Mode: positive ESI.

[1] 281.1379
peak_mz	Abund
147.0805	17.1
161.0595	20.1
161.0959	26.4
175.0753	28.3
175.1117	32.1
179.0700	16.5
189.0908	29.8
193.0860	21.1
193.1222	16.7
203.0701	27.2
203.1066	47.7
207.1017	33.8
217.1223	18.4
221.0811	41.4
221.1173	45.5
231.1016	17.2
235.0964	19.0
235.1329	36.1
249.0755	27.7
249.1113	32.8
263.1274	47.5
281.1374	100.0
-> Composition C15H21O5+; not identified further. Eluted at 335 s.
Peak formulas, by exact mass: 281.1374 C15H21O5+ (precursor); 263.1274 C15H19O4+ (loss of H2O); 235.1329 C14H19O3+ (loss of CH2O2); 235.0964 C13H15O4+ (loss of C2H6O); 231.1016 C14H15O3+ (loss of CH6O2); 221.1173 C13H17O3+ (loss of C2H4O2); 221.0811 C12H13O4+ (loss of C3H8O); 217.1223 C14H17O2+ (loss of CH2O2 + H2O); 207.1017 C12H15O3+ (loss of C3H6O2); 203.1066 C13H15O2+ (loss of C2H6O3); 203.0701 C12H11O3+ (loss of C3H10O2); 193.1222 C12H17O2+ (loss of C3H4O3); 193.0860 C11H13O3+ (loss of C4H8O2); 189.0908 C12H13O2+ (loss of C3H8O3); 179.0700 C10H11O3+ (loss of C5H10O2); 175.1117 C12H15O+ (loss of C3H6O4); 175.0753 C11H11O2+ (loss of C4H10O3); 161.0959 C11H13O+ (loss of C4H8O4); 161.0595 C10H9O2+ (loss of C5H12O3); 147.0805 C10H11O+ (loss of C5H10O4)

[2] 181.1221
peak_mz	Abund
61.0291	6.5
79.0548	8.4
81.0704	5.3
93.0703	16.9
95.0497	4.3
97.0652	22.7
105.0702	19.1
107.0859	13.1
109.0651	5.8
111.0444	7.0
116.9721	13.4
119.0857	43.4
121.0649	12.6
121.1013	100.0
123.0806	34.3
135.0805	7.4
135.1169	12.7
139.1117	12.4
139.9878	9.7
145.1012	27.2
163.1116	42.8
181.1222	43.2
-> Composition C11H17O2+; not identified further. Eluted at 344 s.
Peak formulas, by exact mass: 181.1222 C11H17O2+ (precursor); 163.1116 C11H15O+ (loss of H2O); 145.1012 C11H13+ (loss of 2 H2O); 139.1117 C9H15O+ (loss of C2H2O); 135.1169 C10H15+ (loss of CH2O2); 135.0805 C9H11O+ (loss of C2H6O); 123.0806 C8H11O+ (loss of C3H6O); 121.1013 C9H13+ (loss of C2H4O2); 121.0649 C8H9O+ (loss of C3H8O); 119.0857 C9H11+ (loss of C2H6O2); 111.0444 C6H7O2+ (loss of C5H10); 109.0651 C7H9O+ (loss of C4H8O); 107.0859 C8H11+ (loss of C3H6O2); 105.0702 C8H9+ (loss of C3H8O2); 97.0652 C6H9O+ (loss of C5H8O); 95.0497 C6H7O+ (loss of C5H10O); 93.0703 C7H9+ (loss of C4H8O2); 81.0704 C6H9+ (loss of C5H8O2); 79.0548 C6H7+ (loss of C5H10O2); 61.0291 C2H5O2+ (loss of C9H12)

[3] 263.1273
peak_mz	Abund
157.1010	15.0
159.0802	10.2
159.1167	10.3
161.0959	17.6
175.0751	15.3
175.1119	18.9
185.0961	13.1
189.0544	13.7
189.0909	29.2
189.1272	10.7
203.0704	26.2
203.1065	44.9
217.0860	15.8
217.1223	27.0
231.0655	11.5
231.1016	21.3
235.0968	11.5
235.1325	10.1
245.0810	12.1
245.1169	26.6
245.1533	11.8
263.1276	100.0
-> Composition C15H19O4+; not identified further. Eluted at 346 s.
Peak formulas, by exact mass: 263.1276 C15H19O4+ (precursor); 245.1169 C15H17O3+ (loss of H2O); 235.1325 C14H19O3+ (loss of CO); 235.0968 C13H15O4+ (loss of C2H4); 231.1016 C14H15O3+ (loss of CH4O); 217.1223 C14H17O2+ (loss of CH2O2); 217.0860 C13H13O3+ (loss of C2H6O); 203.1065 C13H15O2+ (loss of C2H4O2); 203.0704 C12H11O3+ (loss of C3H8O); 189.1272 C13H17O+ (loss of C2H2O3); 189.0909 C12H13O2+ (loss of C3H6O2); 189.0544 C11H9O3+ (loss of C4H10O); 185.0961 C13H13O+ (loss of C2H6O3); 175.1119 C12H15O+ (loss of C3H4O3); 175.0751 C11H11O2+ (loss of C4H8O2); 161.0959 C11H13O+ (loss of C4H6O3); 159.1167 C12H15+ (loss of C3H4O4); 159.0802 C11H11O+ (loss of C4H8O3); 157.1010 C12H13+ (loss of C3H6O4)

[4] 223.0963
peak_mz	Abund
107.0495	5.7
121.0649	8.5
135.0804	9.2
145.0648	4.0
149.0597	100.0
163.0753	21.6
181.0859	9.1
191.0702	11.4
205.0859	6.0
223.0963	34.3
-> Composition C12H15O4+; not identified further. Eluted at 334 s.
Peak formulas, by exact mass: 223.0963 C12H15O4+ (precursor); 205.0859 C12H13O3+ (loss of H2O); 191.0702 C11H11O3+ (loss of CH4O); 181.0859 C10H13O3+ (loss of C2H2O); 163.0753 C10H11O2+ (loss of C2H4O2); 149.0597 C9H9O2+ (loss of C3H6O2); 145.0648 C10H9O+ (loss of C2H6O3); 135.0804 C9H11O+ (loss of C3H4O3); 121.0649 C8H9O+ (loss of C4H6O3); 107.0495 C7H7O+ (loss of C5H8O3)

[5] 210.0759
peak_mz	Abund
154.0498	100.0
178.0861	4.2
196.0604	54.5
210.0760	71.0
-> Ion C10H12NO4+, likely [M+H]+ of C10H11NO4; structure open. Eluted at 325 s.
Peak formulas, by exact mass: 210.0760 C10H12NO4+ (precursor); 196.0604 C9H10NO4+ (loss of CH2); 154.0498 C7H8NO3+ (loss of C3H4O)

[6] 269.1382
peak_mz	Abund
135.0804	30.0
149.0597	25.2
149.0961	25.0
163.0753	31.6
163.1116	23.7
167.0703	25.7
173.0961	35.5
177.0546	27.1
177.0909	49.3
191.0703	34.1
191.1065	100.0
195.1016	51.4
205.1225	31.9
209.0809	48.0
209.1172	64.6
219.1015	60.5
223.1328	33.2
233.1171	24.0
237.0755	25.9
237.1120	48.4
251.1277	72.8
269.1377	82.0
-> Composition C14H21O5+; not identified further. Eluted at 330 s.
Peak formulas, by exact mass: 269.1377 C14H21O5+ (precursor); 251.1277 C14H19O4+ (loss of H2O); 237.1120 C13H17O4+ (loss of CH4O); 233.1171 C14H17O3+ (loss of 2 H2O); 223.1328 C13H19O3+ (loss of CH2O2); 219.1015 C13H15O3+ (loss of CH6O2); 209.1172 C12H17O3+ (loss of C2H4O2); 209.0809 C11H13O4+ (loss of C3H8O); 205.1225 C13H17O2+ (loss of CH2O2 + H2O); 195.1016 C11H15O3+ (loss of C3H6O2); 191.1065 C12H15O2+ (loss of C2H6O3); 191.0703 C11H11O3+ (loss of C3H10O2); 177.0909 C11H13O2+ (loss of C3H8O3); 173.0961 C12H13O+ (loss of C2H8O4); 167.0703 C9H11O3+ (loss of C5H10O2); 163.1116 C11H15O+ (loss of C3H6O4); 163.0753 C10H11O2+ (loss of C4H10O3); 149.0961 C10H13O+ (loss of C4H8O4); 149.0597 C9H9O2+ (loss of C5H12O3); 135.0804 C9H11O+ (loss of C5H10O4)

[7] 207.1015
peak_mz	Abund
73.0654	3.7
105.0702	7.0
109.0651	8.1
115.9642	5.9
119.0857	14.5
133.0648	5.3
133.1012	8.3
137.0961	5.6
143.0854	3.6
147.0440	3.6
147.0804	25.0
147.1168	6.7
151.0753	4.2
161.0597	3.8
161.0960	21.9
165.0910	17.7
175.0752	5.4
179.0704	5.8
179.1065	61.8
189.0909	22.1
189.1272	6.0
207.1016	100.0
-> Composition C12H15O3+; not identified further. Eluted at 332 s.
Peak formulas, by exact mass: 207.1016 C12H15O3+ (precursor); 189.0909 C12H13O2+ (loss of H2O); 179.1065 C11H15O2+ (loss of CO); 179.0704 C10H11O3+ (loss of C2H4); 175.0752 C11H11O2+ (loss of CH4O); 165.0910 C10H13O2+ (loss of C2H2O); 161.0960 C11H13O+ (loss of CH2O2); 161.0597 C10H9O2+ (loss of C2H6O); 151.0753 C9H11O2+ (loss of C3H4O); 147.0804 C10H11O+ (loss of C2H4O2); 147.0440 C9H7O2+ (loss of C3H8O); 143.0854 C11H11+ (loss of CH2O2 + H2O); 137.0961 C9H13O+ (loss of C3H2O2); 133.1012 C10H13+ (loss of C2H2O3); 133.0648 C9H9O+ (loss of C3H6O2); 119.0857 C9H11+ (loss of C3H4O3); 109.0651 C7H9O+ (loss of C5H6O2); 105.0702 C8H9+ (loss of C4H6O3); 73.0654 C4H9O+ (loss of C8H6O2)

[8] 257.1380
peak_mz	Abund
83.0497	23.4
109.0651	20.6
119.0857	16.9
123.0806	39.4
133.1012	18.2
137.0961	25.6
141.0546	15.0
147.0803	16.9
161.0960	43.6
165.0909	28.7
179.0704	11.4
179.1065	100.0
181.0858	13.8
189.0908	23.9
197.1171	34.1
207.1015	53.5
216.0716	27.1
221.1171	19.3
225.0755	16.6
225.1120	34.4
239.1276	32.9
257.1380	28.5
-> Composition C13H21O5+; not identified further. Eluted at 340 s.
Peak formulas, by exact mass: 257.1380 C13H21O5+ (precursor); 239.1276 C13H19O4+ (loss of H2O); 225.1120 C12H17O4+ (loss of CH4O); 221.1171 C13H17O3+ (loss of 2 H2O); 207.1015 C12H15O3+ (loss of CH6O2); 197.1171 C11H17O3+ (loss of C2H4O2); 189.0908 C12H13O2+ (loss of CH8O3); 181.0858 C10H13O3+ (loss of C3H8O2); 179.1065 C11H15O2+ (loss of C2H6O3); 179.0704 C10H11O3+ (loss of C3H10O2); 165.0909 C10H13O2+ (loss of C3H8O3); 161.0960 C11H13O+ (loss of C2H8O4); 147.0803 C10H11O+ (loss of C3H10O4); 141.0546 C7H9O3+ (loss of C6H12O2); 137.0961 C9H13O+ (loss of C4H8O4); 133.1012 C10H13+ (loss of C3H8O5); 123.0806 C8H11O+ (loss of C5H10O4); 119.0857 C9H11+ (loss of C4H10O5); 109.0651 C7H9O+ (loss of C6H12O4); 83.0497 C5H7O+ (loss of C8H14O4)

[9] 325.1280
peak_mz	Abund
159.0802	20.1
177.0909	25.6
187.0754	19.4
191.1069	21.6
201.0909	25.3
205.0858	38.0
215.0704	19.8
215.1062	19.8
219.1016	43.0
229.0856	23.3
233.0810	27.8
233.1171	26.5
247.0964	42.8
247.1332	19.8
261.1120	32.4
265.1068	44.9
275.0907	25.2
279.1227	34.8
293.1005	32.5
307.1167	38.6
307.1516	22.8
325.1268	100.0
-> Composition C16H21O7+; not identified further. Eluted at 322 s.
Peak formulas, by exact mass: 325.1268 C16H21O7+ (precursor); 279.1227 C15H19O5+ (loss of CH2O2); 265.1068 C14H17O5+ (loss of C2H4O2); 261.1120 C15H17O4+ (loss of CH2O2 + H2O); 247.1332 C15H19O3+ (loss of CH2O4); 247.0964 C14H15O4+ (loss of C2H6O3); 233.1171 C14H17O3+ (loss of C2H4O4); 233.0810 C13H13O4+ (loss of C3H8O3); 229.0856 C14H13O3+ (loss of C2H8O4); 219.1016 C13H15O3+ (loss of C3H6O4); 215.1062 C14H15O2+ (loss of C2H6O5); 215.0704 C13H11O3+ (loss of C3H10O4); 205.0858 C12H13O3+ (loss of C4H8O4); 201.0909 C13H13O2+ (loss of C3H8O5); 191.1069 C12H15O2+ (loss of C4H6O5); 187.0754 C12H11O2+ (loss of C4H10O5); 177.0909 C11H13O2+ (loss of C5H8O5); 159.0802 C11H11O+ (loss of C5H10O6)

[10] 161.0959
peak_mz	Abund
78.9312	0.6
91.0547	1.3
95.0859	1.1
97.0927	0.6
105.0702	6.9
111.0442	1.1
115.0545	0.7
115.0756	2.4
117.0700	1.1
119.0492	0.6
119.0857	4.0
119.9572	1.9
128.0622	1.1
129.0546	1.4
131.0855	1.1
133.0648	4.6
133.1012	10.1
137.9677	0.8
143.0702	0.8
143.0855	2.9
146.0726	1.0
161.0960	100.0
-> Composition C11H13O+; not identified further. Eluted at 350 s.
Peak formulas, by exact mass: 161.0960 C11H13O+ (precursor); 146.0726 C10H10O+•; 143.0855 C11H11+ (loss of H2O); 133.1012 C10H13+ (loss of CO); 133.0648 C9H9O+ (loss of C2H4); 131.0855 C10H11+ (loss of CH2O); 128.0622 C10H8+•; 119.0857 C9H11+ (loss of C2H2O); 119.0492 C8H7O+ (loss of C3H6); 117.0700 C9H9+ (loss of C2H4O); 115.0545 C9H7+ (loss of C2H6O); 105.0702 C8H9+ (loss of C3H4O); 95.0859 C7H11+ (loss of C4H2O); 91.0547 C7H7+ (loss of C4H6O)

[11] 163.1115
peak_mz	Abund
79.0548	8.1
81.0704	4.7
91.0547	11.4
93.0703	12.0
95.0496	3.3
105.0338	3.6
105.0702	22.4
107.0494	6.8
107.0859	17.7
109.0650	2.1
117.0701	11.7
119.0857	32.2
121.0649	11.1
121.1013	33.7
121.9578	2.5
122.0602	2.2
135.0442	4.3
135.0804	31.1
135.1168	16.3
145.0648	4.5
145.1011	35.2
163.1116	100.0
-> Composition C11H15O+; not identified further. Eluted at 343 s.
Peak formulas, by exact mass: 163.1116 C11H15O+ (precursor); 145.1011 C11H13+ (loss of H2O); 135.1168 C10H15+ (loss of CO); 135.0804 C9H11O+ (loss of C2H4); 121.1013 C9H13+ (loss of C2H2O); 121.0649 C8H9O+ (loss of C3H6); 119.0857 C9H11+ (loss of C2H4O); 117.0701 C9H9+ (loss of C2H6O); 109.0650 C7H9O+ (loss of C4H6); 107.0859 C8H11+ (loss of C3H4O); 107.0494 C7H7O+ (loss of C4H8); 105.0702 C8H9+ (loss of C3H6O); 105.0338 C7H5O+ (loss of C4H10); 95.0496 C6H7O+ (loss of C5H8); 93.0703 C7H9+ (loss of C4H6O); 91.0547 C7H7+ (loss of C4H8O); 81.0704 C6H9+ (loss of C5H6O); 79.0548 C6H7+ (loss of C5H8O)

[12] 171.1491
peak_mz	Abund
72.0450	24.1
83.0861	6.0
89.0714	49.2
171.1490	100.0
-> Ion C9H19N2O+, likely [M+H]+ of C9H18N2O; structure open. Eluted at 322 s.
Ranked candidates for C9H18N2O [M+H]+: 25% 3-Cyclohexyl-1,1-dimethylurea, CN(C)C(=O)NC1CCCCC1; 75% something else
Peak formulas, by exact mass: 171.1490 C9H19N2O+ (precursor); 89.0714 C3H9N2O+ (loss of C6H10); 83.0861 C6H11+ (loss of C3H8N2O); 72.0450 C3H6NO+ (loss of C6H13N)

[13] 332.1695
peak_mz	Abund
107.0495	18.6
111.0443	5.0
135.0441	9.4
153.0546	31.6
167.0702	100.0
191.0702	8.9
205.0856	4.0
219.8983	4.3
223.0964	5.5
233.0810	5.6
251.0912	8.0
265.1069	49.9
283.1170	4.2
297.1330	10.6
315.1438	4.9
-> Ion C15H26NO7+, likely [M+NH4]+ of C15H22O7; structure open. Eluted at 323 s.
Peak formulas, by exact mass: 315.1438 C15H23O7+ (loss of NH3); 297.1330 C15H21O6+ (loss of H2O + NH3); 265.1069 C14H17O5+ (loss of CH9NO2); 251.0912 C13H15O5+ (loss of C2H11NO2); 233.0810 C13H13O4+ (loss of C2H13NO3); 223.0964 C12H15O4+ (loss of C3H11NO3); 205.0856 C12H13O3+ (loss of C3H13NO4); 167.0702 C9H11O3+ (loss of C6H15NO4); 153.0546 C8H9O3+ (loss of C7H17NO4); 135.0441 C8H7O2+ (loss of C7H19NO5); 111.0443 C6H7O2+; 107.0495 C7H7O+

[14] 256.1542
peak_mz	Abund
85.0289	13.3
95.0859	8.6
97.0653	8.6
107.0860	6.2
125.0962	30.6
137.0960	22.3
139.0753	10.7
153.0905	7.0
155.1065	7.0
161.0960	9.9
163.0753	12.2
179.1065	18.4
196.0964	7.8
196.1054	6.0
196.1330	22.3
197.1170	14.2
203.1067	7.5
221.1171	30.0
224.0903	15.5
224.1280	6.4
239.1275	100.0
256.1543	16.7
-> Composition C13H22NO4+; not identified further. Eluted at 350 s.
Peak formulas, by exact mass: 256.1543 C13H22NO4+ (precursor); 239.1275 C13H19O4+ (loss of NH3); 224.1280 C12H18NO3+ (loss of CH4O); 221.1171 C13H17O3+ (loss of H2O + NH3); 203.1067 C13H15O2+ (loss of 2 H2O + NH3); 197.1170 C11H17O3+ (loss of C2H5NO); 196.1330 C11H18NO2+ (loss of C2H4O2); 196.0964 C10H14NO3+ (loss of C3H8O); 179.1065 C11H15O2+ (loss of C2H7NO2); 163.0753 C10H11O2+ (loss of C3H11NO2); 161.0960 C11H13O+ (loss of C2H9NO3); 155.1065 C9H15O2+ (loss of C4H7NO2); 153.0905 C9H13O2+ (loss of C4H9NO2); 139.0753 C8H11O2+ (loss of C5H11NO2); 137.0960 C9H13O+ (loss of C4H9NO3); 125.0962 C8H13O+ (loss of C5H9NO3); 107.0860 C8H11+ (loss of C5H11NO4); 97.0653 C6H9O+ (loss of C7H13NO3); 95.0859 C7H11+ (loss of C6H11NO4); 85.0289 C4H5O2+ (loss of C9H17NO2)

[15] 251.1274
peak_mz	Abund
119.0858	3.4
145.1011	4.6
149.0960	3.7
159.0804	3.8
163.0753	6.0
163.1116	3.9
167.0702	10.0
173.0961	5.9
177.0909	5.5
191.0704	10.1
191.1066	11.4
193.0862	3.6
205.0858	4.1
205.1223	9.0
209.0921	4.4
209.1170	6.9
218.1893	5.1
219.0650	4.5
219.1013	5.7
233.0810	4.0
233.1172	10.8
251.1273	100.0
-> Ion C14H19O4+, likely [M+H]+ of C14H18O4; structure open. Eluted at 337 s.
Peak formulas, by exact mass: 251.1273 C14H19O4+ (precursor); 233.1172 C14H17O3+ (loss of H2O); 219.1013 C13H15O3+ (loss of CH4O); 209.1170 C12H17O3+ (loss of C2H2O); 205.1223 C13H17O2+ (loss of CH2O2); 205.0858 C12H13O3+ (loss of C2H6O); 193.0862 C11H13O3+ (loss of C3H6O); 191.1066 C12H15O2+ (loss of C2H4O2); 191.0704 C11H11O3+ (loss of C3H8O); 177.0909 C11H13O2+ (loss of C3H6O2); 173.0961 C12H13O+ (loss of C2H6O3); 167.0702 C9H11O3+ (loss of C5H8O); 163.1116 C11H15O+ (loss of C3H4O3); 163.0753 C10H11O2+ (loss of C4H8O2); 159.0804 C11H11O+ (loss of C3H8O3); 149.0960 C10H13O+ (loss of C4H6O3); 145.1011 C11H13+ (loss of C3H6O4); 119.0858 C9H11+ (loss of C5H8O4)

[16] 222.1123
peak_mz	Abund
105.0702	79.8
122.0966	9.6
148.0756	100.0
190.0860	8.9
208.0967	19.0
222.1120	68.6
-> Ion C12H16NO3+, likely [M+H]+ of C12H15NO3; structure open. Eluted at 338 s.
Ranked candidates for C12H15NO3 [M+H]+: 18% methyl 3-oxo-3-(2-phenylethylamino)propanoate, COC(=O)CC(=O)NCCc1ccccc1; 4% O=C(O)CCC(=O)NCCc1ccccc1; 78% something else
Peak formulas, by exact mass: 222.1120 C12H16NO3+ (precursor); 208.0967 C11H14NO3+ (loss of CH2); 190.0860 C11H12NO2+ (loss of CH4O); 148.0756 C9H10NO+ (loss of C3H6O2); 122.0966 C8H12N+ (loss of C4H4O3); 105.0702 C8H9+ (loss of C4H7NO3)

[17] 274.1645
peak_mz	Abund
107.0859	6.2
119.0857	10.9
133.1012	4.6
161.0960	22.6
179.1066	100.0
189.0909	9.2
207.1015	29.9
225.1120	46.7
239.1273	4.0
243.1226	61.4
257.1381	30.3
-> Composition C13H24NO5+; not identified further. Eluted at 337 s.
Peak formulas, by exact mass: 257.1381 C13H21O5+ (loss of NH3); 243.1226 C12H19O5+ (loss of CH5N); 239.1273 C13H19O4+ (loss of H2O + NH3); 225.1120 C12H17O4+ (loss of CH7NO); 207.1015 C12H15O3+ (loss of CH9NO2); 189.0909 C12H13O2+ (loss of CH11NO3); 179.1066 C11H15O2+ (loss of C2H9NO3); 161.0960 C11H13O+ (loss of C2H11NO4); 133.1012 C10H13+ (loss of C3H11NO5); 119.0857 C9H11+ (loss of C4H13NO5); 107.0859 C8H11+ (loss of C5H13NO5)

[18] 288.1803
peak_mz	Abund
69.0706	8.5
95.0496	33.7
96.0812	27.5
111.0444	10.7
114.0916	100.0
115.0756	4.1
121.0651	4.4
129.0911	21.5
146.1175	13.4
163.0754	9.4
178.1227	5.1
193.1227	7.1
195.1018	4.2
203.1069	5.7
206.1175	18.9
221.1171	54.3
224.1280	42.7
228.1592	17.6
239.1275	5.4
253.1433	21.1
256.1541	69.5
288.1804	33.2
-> Composition C14H26NO5+; not identified further. Eluted at 342 s.
Peak formulas, by exact mass: 288.1804 C14H26NO5+ (precursor); 256.1541 C13H22NO4+ (loss of CH4O); 253.1433 C14H21O4+ (loss of H2O + NH3); 239.1275 C13H19O4+ (loss of CH7NO); 228.1592 C12H22NO3+ (loss of C2H4O2); 224.1280 C12H18NO3+ (loss of C2H8O2); 221.1171 C13H17O3+ (loss of CH9NO2); 206.1175 C12H16NO2+ (loss of C2H10O3); 203.1069 C13H15O2+ (loss of CH11NO3); 195.1018 C11H15O3+ (loss of C3H11NO2); 193.1227 C12H17O2+ (loss of C2H9NO3); 178.1227 C11H16NO+ (loss of C3H10O4); 146.1175 C7H16NO2+ (loss of C7H10O3); 129.0911 C7H13O2+ (loss of C7H13NO3); 121.0651 C8H9O+ (loss of C6H17NO4); 115.0756 C6H11O2+ (loss of C8H15NO3); 114.0916 C6H12NO+ (loss of C8H14O4); 111.0444 C6H7O2+ (loss of C8H19NO3); 96.0812 C6H10N+ (loss of C8H16O5); 95.0496 C6H7O+ (loss of C8H19NO4); 69.0706 C5H9+

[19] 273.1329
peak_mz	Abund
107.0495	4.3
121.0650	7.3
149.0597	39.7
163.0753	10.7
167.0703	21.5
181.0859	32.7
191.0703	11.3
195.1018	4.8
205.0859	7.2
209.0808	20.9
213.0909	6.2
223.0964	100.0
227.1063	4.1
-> Ion C13H21O6+, likely [M+H]+ of C13H20O6; structure open. Eluted at 334 s.
Peak formulas, by exact mass: 223.0964 C12H15O4+ (loss of CH6O2); 209.0808 C11H13O4+ (loss of C2H8O2); 205.0859 C12H13O3+ (loss of CH8O3); 195.1018 C11H15O3+ (loss of C2H6O3); 191.0703 C11H11O3+ (loss of C2H10O3); 181.0859 C10H13O3+ (loss of C3H8O3); 167.0703 C9H11O3+ (loss of C4H10O3); 163.0753 C10H11O2+ (loss of C3H10O4); 149.0597 C9H9O2+ (loss of C4H12O4); 121.0650 C8H9O+ (loss of C5H12O5); 107.0495 C7H7O+ (loss of C6H14O5)

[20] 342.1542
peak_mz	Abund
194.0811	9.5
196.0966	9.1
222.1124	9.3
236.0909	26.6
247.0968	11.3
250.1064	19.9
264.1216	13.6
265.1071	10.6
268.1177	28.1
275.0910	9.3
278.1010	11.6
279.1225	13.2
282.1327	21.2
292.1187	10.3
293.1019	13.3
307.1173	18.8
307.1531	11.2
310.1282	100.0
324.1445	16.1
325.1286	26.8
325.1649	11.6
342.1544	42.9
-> Composition C16H24NO7+; not identified further. Eluted at 322 s.
Peak formulas, by exact mass: 342.1544 C16H24NO7+ (precursor); 325.1286 C16H21O7+ (loss of NH3); 324.1445 C16H22NO6+ (loss of H2O); 310.1282 C15H20NO6+ (loss of CH4O); 307.1173 C16H19O6+ (loss of H2O + NH3); 293.1019 C15H17O6+ (loss of CH7NO); 292.1187 C15H18NO5+ (loss of CH6O2); 279.1225 C15H19O5+ (loss of CH5NO2); 275.0910 C15H15O5+ (loss of CH9NO2); 268.1177 C13H18NO5+ (loss of C3H6O2); 265.1071 C14H17O5+ (loss of C2H7NO2); 247.0968 C14H15O4+ (loss of C2H9NO3); 222.1124 C12H16NO3+ (loss of C4H8O4); 196.0966 C10H14NO3+ (loss of C6H10O4); 194.0811 C10H12NO3+ (loss of C6H12O4)

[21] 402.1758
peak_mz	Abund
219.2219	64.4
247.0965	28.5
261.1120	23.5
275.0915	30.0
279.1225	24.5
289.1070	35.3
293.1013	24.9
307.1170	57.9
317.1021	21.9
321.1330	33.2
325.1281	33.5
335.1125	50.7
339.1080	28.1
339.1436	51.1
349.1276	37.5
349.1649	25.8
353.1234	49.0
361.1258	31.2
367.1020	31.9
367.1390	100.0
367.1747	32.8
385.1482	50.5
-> Ion C18H28NO9+, likely [M+NH4]+ of C18H24O9; structure open. Eluted at 324 s.
Peak formulas, by exact mass: 367.1390 C18H23O8+ (loss of H2O + NH3); 353.1234 C17H21O8+ (loss of CH7NO); 339.1436 C17H23O7+ (loss of CH5NO2); 339.1080 C16H19O8+ (loss of C2H9NO); 335.1125 C17H19O7+ (loss of CH9NO2); 325.1281 C16H21O7+ (loss of C2H7NO2); 321.1330 C17H21O6+ (loss of CH7NO3); 317.1021 C17H17O6+ (loss of CH11NO3); 289.1070 C16H17O5+ (loss of C2H11NO4); 279.1225 C15H19O5+ (loss of C3H9NO4); 275.0915 C15H15O5+ (loss of C3H13NO4); 261.1120 C15H17O4+ (loss of C3H11NO5)

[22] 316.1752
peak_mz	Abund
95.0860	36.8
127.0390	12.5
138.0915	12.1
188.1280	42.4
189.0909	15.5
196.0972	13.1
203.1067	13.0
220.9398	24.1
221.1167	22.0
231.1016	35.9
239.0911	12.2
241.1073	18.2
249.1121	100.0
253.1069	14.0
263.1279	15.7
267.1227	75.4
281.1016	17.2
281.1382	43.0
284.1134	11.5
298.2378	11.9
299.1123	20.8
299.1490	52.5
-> Composition C15H26NO6+; not identified further. Eluted at 321 s.
Peak formulas, by exact mass: 299.1490 C15H23O6+ (loss of NH3); 281.1382 C15H21O5+ (loss of H2O + NH3); 267.1227 C14H19O5+ (loss of CH7NO); 263.1279 C15H19O4+ (loss of 2 H2O + NH3); 253.1069 C13H17O5+ (loss of C2H9NO); 249.1121 C14H17O4+ (loss of CH9NO2); 241.1073 C12H17O5+ (loss of C3H9NO); 239.0911 C12H15O5+ (loss of C3H11NO); 231.1016 C14H15O3+ (loss of CH11NO3); 221.1167 C13H17O3+ (loss of C2H9NO3); 203.1067 C13H15O2+ (loss of C2H11NO4); 196.0972 C10H14NO3+ (loss of C5H12O3); 189.0909 C12H13O2+ (loss of C3H13NO4); 188.1280 C9H18NO3+ (loss of C6H8O3); 127.0390 C6H7O3+ (loss of C9H19NO3); 95.0860 C7H11+

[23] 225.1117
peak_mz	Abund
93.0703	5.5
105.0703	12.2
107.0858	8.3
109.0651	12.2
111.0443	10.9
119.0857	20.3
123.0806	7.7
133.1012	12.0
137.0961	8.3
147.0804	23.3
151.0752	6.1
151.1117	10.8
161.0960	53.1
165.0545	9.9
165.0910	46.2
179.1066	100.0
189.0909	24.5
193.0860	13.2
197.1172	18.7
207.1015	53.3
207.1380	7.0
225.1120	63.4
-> Composition C12H17O4+; not identified further. Eluted at 341 s.
Peak formulas, by exact mass: 225.1120 C12H17O4+ (precursor); 207.1015 C12H15O3+ (loss of H2O); 197.1172 C11H17O3+ (loss of CO); 193.0860 C11H13O3+ (loss of CH4O); 189.0909 C12H13O2+ (loss of 2 H2O); 179.1066 C11H15O2+ (loss of CH2O2); 165.0910 C10H13O2+ (loss of C2H4O2); 165.0545 C9H9O3+ (loss of C3H8O); 161.0960 C11H13O+ (loss of CH2O2 + H2O); 151.1117 C10H15O+ (loss of C2H2O3); 151.0752 C9H11O2+ (loss of C3H6O2); 147.0804 C10H11O+ (loss of C2H6O3); 137.0961 C9H13O+ (loss of C3H4O3); 133.1012 C10H13+ (loss of C2H4O4); 123.0806 C8H11O+ (loss of C4H6O3); 119.0857 C9H11+ (loss of C3H6O4); 111.0443 C6H7O2+ (loss of C6H10O2); 109.0651 C7H9O+ (loss of C5H8O3); 107.0858 C8H11+ (loss of C4H6O4); 105.0703 C8H9+ (loss of C4H8O4); 93.0703 C7H9+ (loss of C5H8O4)

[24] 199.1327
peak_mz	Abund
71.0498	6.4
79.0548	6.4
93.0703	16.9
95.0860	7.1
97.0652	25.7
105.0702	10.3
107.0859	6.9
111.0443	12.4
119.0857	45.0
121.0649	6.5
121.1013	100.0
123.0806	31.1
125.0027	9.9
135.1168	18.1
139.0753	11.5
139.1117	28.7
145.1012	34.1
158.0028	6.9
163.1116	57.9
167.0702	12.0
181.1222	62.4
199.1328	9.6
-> Ion C11H19O3+, likely [M+H]+ of C11H18O3; structure open. Eluted at 344 s.
Peak formulas, by exact mass: 199.1328 C11H19O3+ (precursor); 181.1222 C11H17O2+ (loss of H2O); 163.1116 C11H15O+ (loss of 2 H2O); 145.1012 C11H13+ (loss of 3 H2O); 139.1117 C9H15O+ (loss of C2H4O2); 139.0753 C8H11O2+ (loss of C3H8O); 135.1168 C10H15+ (loss of CH2O2 + H2O); 123.0806 C8H11O+ (loss of C3H8O2); 121.1013 C9H13+ (loss of C2H6O3); 121.0649 C8H9O+ (loss of C3H10O2); 119.0857 C9H11+ (loss of C2H8O3); 111.0443 C6H7O2+ (loss of C5H12O); 107.0859 C8H11+ (loss of C3H8O3); 105.0702 C8H9+ (loss of C3H10O3); 97.0652 C6H9O+ (loss of C5H10O2); 95.0860 C7H11+ (loss of C4H8O3); 93.0703 C7H9+ (loss of C4H10O3); 79.0548 C6H7+ (loss of C5H12O3); 71.0498 C4H7O+ (loss of C7H12O2)

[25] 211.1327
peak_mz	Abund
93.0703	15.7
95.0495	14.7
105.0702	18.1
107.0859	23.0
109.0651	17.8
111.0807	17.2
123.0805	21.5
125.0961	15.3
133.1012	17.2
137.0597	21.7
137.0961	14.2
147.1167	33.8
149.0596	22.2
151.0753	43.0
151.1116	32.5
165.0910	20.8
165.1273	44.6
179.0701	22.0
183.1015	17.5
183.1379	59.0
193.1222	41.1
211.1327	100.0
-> Composition C12H19O3+; not identified further. Eluted at 336 s.
Peak formulas, by exact mass: 211.1327 C12H19O3+ (precursor); 193.1222 C12H17O2+ (loss of H2O); 183.1379 C11H19O2+ (loss of CO); 183.1015 C10H15O3+ (loss of C2H4); 165.1273 C11H17O+ (loss of CH2O2); 165.0910 C10H13O2+ (loss of C2H6O); 151.1116 C10H15O+ (loss of C2H4O2); 151.0753 C9H11O2+ (loss of C3H8O); 149.0596 C9H9O2+ (loss of C3H10O); 147.1167 C11H15+ (loss of CH2O2 + H2O); 137.0961 C9H13O+ (loss of C3H6O2); 137.0597 C8H9O2+ (loss of C4H10O); 133.1012 C10H13+ (loss of C2H6O3); 125.0961 C8H13O+ (loss of C4H6O2); 123.0805 C8H11O+ (loss of C4H8O2); 111.0807 C7H11O+ (loss of C5H8O2); 109.0651 C7H9O+ (loss of C5H10O2); 107.0859 C8H11+ (loss of C4H8O3); 105.0702 C8H9+ (loss of C4H10O3); 95.0495 C6H7O+ (loss of C6H12O2); 93.0703 C7H9+ (loss of C5H10O3)

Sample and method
Source given for the study: environmental samples
Run details: extract: PPL solid-phase extraction; material: algae extract 15% in marine DOM; method: laboratory 8
Data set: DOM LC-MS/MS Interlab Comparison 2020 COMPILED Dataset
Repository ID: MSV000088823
